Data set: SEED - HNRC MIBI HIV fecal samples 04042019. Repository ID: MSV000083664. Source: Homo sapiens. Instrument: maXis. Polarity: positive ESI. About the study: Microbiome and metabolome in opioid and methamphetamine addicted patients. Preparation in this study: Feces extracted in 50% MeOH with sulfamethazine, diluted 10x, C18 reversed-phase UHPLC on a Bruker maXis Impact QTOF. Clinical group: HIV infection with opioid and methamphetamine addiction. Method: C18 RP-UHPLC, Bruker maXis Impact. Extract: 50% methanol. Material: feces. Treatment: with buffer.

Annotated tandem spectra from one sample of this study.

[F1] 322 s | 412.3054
79.054	11	C6H7+
81.068	15
85.028	100	C4H5O2+
93.071	16
95.085	20	C7H11+
105.069	9	C8H9+
107.085	30	C8H11+
109.102	31	C8H13+
119.084	26	C9H11+
121.101	29	C9H13+
123.117	16	C9H15+
131.085	11	C10H11+
133.101	47	C10H13+
135.114	21
137.131	9	C10H17+
144.100	27
145.050	15
145.105	14
147.117	13	C11H15+
159.117	16	C12H15+
161.130	15
163.148	15	C12H19+
173.132	10	C13H17+
177.126	10
187.146	9
189.162	39
190.169	11
199.151	14
213.166	14
253.197	11
299.135	10
357.273	10
410.289	63
412.304	88	C23H42NO5+ (precursor)
ID: Composition C23H42NO5+; not identified further.

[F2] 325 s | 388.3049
85.028	100	C4H5O2+
95.085	21	C7H11+
105.070	8	C8H9+
119.086	12	C9H11+
121.103	12
131.085	16	C10H11+
133.101	23	C10H13+
135.116	11	C10H15+
144.101	18	C7H14NO2+
145.047	9
145.101	29	C11H13+
147.117	31	C11H15+
157.102	12	C12H13+
159.115	38	C12H15+
161.133	18
163.113	8
171.119	9
173.131	10	C13H17+
175.112	7	C12H15O+
175.148	8	C13H19+
185.131	12	C14H17+
187.149	19
189.165	13
199.148	12	C15H19+
213.164	26	C16H21+
215.181	14
227.177	9
247.170	11
259.169	11
287.203	7
309.258	9
327.267	14
337.249	20
355.263	43
369.276	15
388.305	87	C21H42NO5+ (precursor)
ID: [M+H]+ of CAR 14:0;O, C21H41NO5 (rule-based lipid annotation). The places of the oxygens and of any double bond are not determined.

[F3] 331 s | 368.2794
85.028	100	C4H5O2+
86.030	5
95.085	17	C7H11+
109.100	17	C8H13+
123.117	5	C9H15+
133.100	8	C10H13+
137.096	7	C9H13O+
144.102	10	C7H14NO2+
145.102	4
179.181	4
189.165	4
207.176	7
225.185	10	C14H25O2+
309.201	21
309.260	4
368.277	38	C21H38NO4+ (precursor)
ID: Composition C21H38NO4+; not identified further. Class: Fatty Acyls.

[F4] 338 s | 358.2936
81.070	5	C6H9+
85.028	100	C4H5O2+
85.063	4
93.071	6
95.086	15	C7H11+
105.070	9	C8H9+
107.087	10
109.102	9
119.085	6	C9H11+
121.101	6	C9H13+
131.087	3
133.102	11	C10H13+
135.114	15
144.102	13	C7H14NO2+
145.101	12	C11H13+
146.102	7
147.116	12	C11H15+
149.132	9	C11H17+
159.116	9	C12H15+
161.131	10	C12H17+
163.143	7
175.148	5	C13H19+
177.130	4
189.166	4
197.192	12
201.165	6
211.149	4
215.181	9
229.157	3
229.192	4
247.168	9
249.185	3
299.223	18
300.225	7
339.274	4
358.294	41	C20H40NO4+ (precursor)
ID: Fragments are those of a acylcarnitine. Mass fits CAR 13:0, C20H39NO4, as [M+H]+. The spectrum gives chain length, not branching or attachment site.

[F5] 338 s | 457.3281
91.055	4
95.087	5
109.099	6
159.117	10	C12H15+
165.091	4	C10H13O2+
259.175	4
413.266	100	C24H38NaO4+ (C3H8 lost)
414.269	40
415.274	8
417.239	4
419.235	4
437.244	6
455.156	5
455.309	6
457.327	48	C27H46NaO4+ (precursor)
ID: Composition C27H46NaO4+; not identified further. Another ion of the same compound would help confirm this.

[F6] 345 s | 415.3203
81.071	38
85.028	41	C4H5O2+
95.085	100	C7H11+
97.103	9
107.086	12
109.101	67	C8H13+
110.106	9
111.117	22	C8H15+
119.084	53	C9H11+
120.087	14
123.118	63
125.131	8	C9H17+
133.101	19	C10H13+
137.131	25	C10H17+
144.102	21
145.052	11
145.102	17
147.117	30	C11H15+
151.111	8	C10H15O+
151.147	23	C11H19+
157.102	14	C12H13+
159.116	27	C12H15+
173.132	15	C13H17+
185.128	20
189.128	8
193.196	49
211.204	55	C14H27O+
212.208	13
215.180	19
227.178	11	C17H23+
253.196	32
255.215	15
273.222	9
381.315	11
413.265	36
415.326	75
ID: Composition C27H43O3+; not identified further.

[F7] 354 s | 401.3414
81.070	19
93.070	22
95.085	57	C7H11+
105.069	37	C8H9+
107.085	61	C8H11+
109.100	52
119.084	49	C9H11+
121.100	32	C9H13+
131.085	22	C10H11+
133.101	64	C10H13+
135.116	71	C10H15+
145.100	25	C11H13+
147.116	100	C11H15+
149.132	56	C11H17+
159.115	28
161.132	95	C12H17+
162.135	21
163.148	42	C12H19+
173.131	21
175.148	55	C13H19+
187.147	24	C14H19+
189.164	63	C14H21+
201.162	90	C15H21+
203.179	46	C15H23+
213.164	28	C16H21+
215.178	67
216.183	19
217.195	20	C16H25+
229.194	42	C17H25+
243.210	18	C18H27+
255.213	22
257.225	42	C19H29+
358.281	25
383.330	59
399.181	19
401.339	70	C27H45O2+ (precursor)
ID: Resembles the [M+H-H2O]+ spectrum of 26-Hydroxycholesterol (CC(CO)CCCC(C)C1CCC2C3CC=C4CC(O)CCC4(C)C3CCC12C, m/z 385.3465); the precursor differs by +O. Ion formula C27H45O2+. Likely change: an extra oxygen (hydroxylated or oxidized form). The link is tentative.

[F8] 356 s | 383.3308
81.069	25	C6H9+
91.054	17	C7H7+
93.069	30	C7H9+
95.085	62	C7H11+
105.069	26	C8H9+
107.085	61	C8H11+
109.101	72	C8H13+
119.085	38	C9H11+
121.100	51	C9H13+
123.116	32	C9H15+
131.086	18	C10H11+
133.100	24
135.116	46	C10H15+
145.101	23	C11H13+
147.116	76	C11H15+
149.132	49	C11H17+
159.116	38	C12H15+
161.132	63	C12H17+
163.150	23
173.133	30	C13H17+
175.147	50	C13H19+
185.133	17
187.149	20
189.165	36
201.165	47
203.178	46	C15H23+
215.180	76	C16H23+
216.183	17
217.193	17
227.178	17	C17H23+
229.194	24	C17H25+
243.214	17
255.210	36	C19H27+
257.225	35	C19H29+
273.221	24	C19H29O+
383.331	100	C27H43O+ (precursor)
ID: Composition C27H43O+; not identified further.

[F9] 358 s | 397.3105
81.071	27
91.055	12	C7H7+
95.085	25	C7H11+
105.069	28	C8H9+
107.086	28	C8H11+
109.101	34	C8H13+
119.086	43	C9H11+
121.101	24	C9H13+
131.085	22	C10H11+
133.101	37	C10H13+
135.117	27	C10H15+
145.101	48	C11H13+
147.117	46	C11H15+
149.131	22
157.101	14	C12H13+
159.117	56	C12H15+
161.132	30	C12H17+
163.149	18
171.119	13
173.133	37
175.147	19	C13H19+
185.134	17
187.147	26	C14H19+
199.147	33	C15H19+
201.165	48
213.164	42
215.177	28
227.179	28	C17H23+
229.196	14
241.194	31	C18H25+
255.210	36	C19H27+
289.215	17	C19H29O2+
303.230	18	C20H31O2+ (C7H10 lost)
357.279	17	C24H37O2+ (C3H4 lost)
383.330	30
397.309	100	C27H41O2+ (precursor)
ID: Composition C27H41O2+; not identified further.
Structure candidates, most likely first: 3beta,7alpha-Dihydroxy-5-cholestenoate, CC(CCCC(C)C1CCC2C3C(O)C=C4CC(O)CCC4(C)C3CCC12C)C(=O)O as [M+H-2H2O]+ 22% | CC(CCCC(C)C1CCC2C3C=CC4=CC(O)CCC4(C)C3CCC12C)C(=O)O as [M+H-H2O]+ 4% | 3beta,4beta-dihydroxycholest-5-en-26-oate, CC(CCCC(C)C1CCC2C3CC=C4C(O)C(O)CCC4(C)C3CCC12C)C(=O)O as [M+H-2H2O]+ 4% | something else 70%

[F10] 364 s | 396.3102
81.069	10	C6H9+
85.028	100	C4H5O2+
93.065	4
95.086	13
109.100	6	C8H13+
123.115	13
133.099	8
144.103	18
145.101	4
149.130	4
159.115	8
161.132	8	C12H17+
171.119	4
185.134	4
197.129	4
213.166	5
215.179	6	C16H23+
217.194	4	C16H25+
227.181	5
235.208	7
254.203	6
279.208	4
281.230	4
337.236	21	C20H33O4+ (C3H9N lost)
338.238	4
355.225	5
361.226	4
379.311	5
380.312	4
396.309	45	C23H42NO4+ (precursor)
ID: [M+H]+ of CAR 16:2, C23H41NO4 (rule-based lipid annotation).

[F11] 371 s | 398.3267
85.028	100	C4H5O2+
95.084	14	C7H11+
97.101	6	C7H13+
105.070	6	C8H9+
107.085	13	C8H11+
109.102	9	C8H13+
121.102	15	C9H13+
131.086	6	C10H11+
135.117	8	C10H15+
144.102	10	C7H14NO2+
145.099	8
147.118	12
149.132	6	C11H17+
159.117	15	C12H15+
161.132	7	C12H17+
171.118	7
173.136	9
175.149	9
177.167	6
185.132	10	C14H17+
199.147	6	C15H19+
201.164	9	C15H21+
211.148	6	C16H19+
213.163	10	C16H21+
215.180	8
227.178	11
237.222	8
253.196	7
255.211	15
275.243	6
337.231	6
339.253	18	C20H35O4+ (C3H9N lost)
383.329	26
384.337	8
396.308	9
398.327	75	C23H44NO4+ (precursor)
ID: CAR 16:1, C23H43NO4, [M+H]+; acylcarnitine by its class-specific fragments.

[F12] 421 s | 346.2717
147.118	2
179.142	4	C12H19O+
344.336	2
346.271	100	C20H37NNaO2+ (precursor)
ID: Composition C20H37NNaO2+; not identified further. Another ion of the same compound would help confirm this.

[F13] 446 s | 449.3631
123.078	8
151.075	100	C9H11O2+
152.080	7
177.091	39	C11H13O2+
178.097	5
191.107	26	C12H15O2+
192.110	7
205.122	24	C13H17O2+
217.123	5	C14H17O2+
231.140	6
ID: Ion C28H49O4+, likely [M+H]+ of C28H48O4; structure open.
